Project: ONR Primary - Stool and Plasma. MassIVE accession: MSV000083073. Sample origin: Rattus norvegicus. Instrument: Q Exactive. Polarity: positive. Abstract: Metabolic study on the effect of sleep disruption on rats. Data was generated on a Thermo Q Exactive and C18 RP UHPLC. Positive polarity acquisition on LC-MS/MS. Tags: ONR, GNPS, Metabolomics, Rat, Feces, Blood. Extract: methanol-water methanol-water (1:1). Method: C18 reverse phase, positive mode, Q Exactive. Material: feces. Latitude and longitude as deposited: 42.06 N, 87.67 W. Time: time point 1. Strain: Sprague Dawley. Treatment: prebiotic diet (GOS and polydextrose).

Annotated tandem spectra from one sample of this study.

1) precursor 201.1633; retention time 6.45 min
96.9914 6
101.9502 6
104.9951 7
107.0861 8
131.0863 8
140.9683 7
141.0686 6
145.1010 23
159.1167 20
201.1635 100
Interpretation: Ion formula C15H21+; adduct and structure open.
Peaks:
  m/z 107.0861 C8H11+ (loss of C7H10)
  m/z 131.0863 C10H11+ (loss of C5H10)
  m/z 145.1010 C11H13+ (loss of C4H8)
  m/z 159.1167 C12H15+ (loss of C3H6)
  m/z 201.1635 precursor

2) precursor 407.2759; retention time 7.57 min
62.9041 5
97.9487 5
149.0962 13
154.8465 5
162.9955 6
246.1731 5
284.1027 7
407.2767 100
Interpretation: No annotation.

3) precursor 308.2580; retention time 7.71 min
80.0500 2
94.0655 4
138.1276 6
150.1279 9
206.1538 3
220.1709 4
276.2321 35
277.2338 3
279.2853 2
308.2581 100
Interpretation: C19H34NO2+; most likely C19H33NO2 as [M+H]+. No structure assigned. Class: Fatty Acyls.
Chance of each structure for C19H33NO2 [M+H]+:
  methyl 9-(5-pentyl-1H-pyrrol-2-yl)nonanoate, CCCCCc1ccc(CCCCCCCCC(=O)OC)[nH]1 35%
  CCCCCc1cc(CCCCCCCCC(=O)OC)c[nH]1 (in silico) 3%
  something else 62%
Peaks:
  m/z 80.0500 C5H6N+
  m/z 94.0655 C6H8N+
  m/z 138.1276 C9H16N+ (loss of C10H18O2)
  m/z 150.1279 C10H16N+ (loss of C9H18O2)
  m/z 206.1538 C13H20NO+ (loss of C6H14O)
  m/z 220.1709 C14H22NO+ (loss of C5H12O)
  m/z 276.2321 C18H30NO+ (loss of CH4O)
  m/z 308.2581 precursor

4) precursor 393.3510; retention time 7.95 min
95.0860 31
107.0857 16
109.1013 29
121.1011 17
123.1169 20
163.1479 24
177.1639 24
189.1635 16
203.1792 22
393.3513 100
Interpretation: Ion formula C29H45+; adduct and structure open.
Peaks:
  m/z 95.0860 C7H11+
  m/z 107.0857 C8H11+
  m/z 109.1013 C8H13+
  m/z 121.1011 C9H13+
  m/z 123.1169 C9H15+
  m/z 163.1479 C12H19+
  m/z 177.1639 C13H21+
  m/z 189.1635 C14H21+
  m/z 203.1792 C15H23+ (loss of C14H22)
  m/z 393.3513 precursor
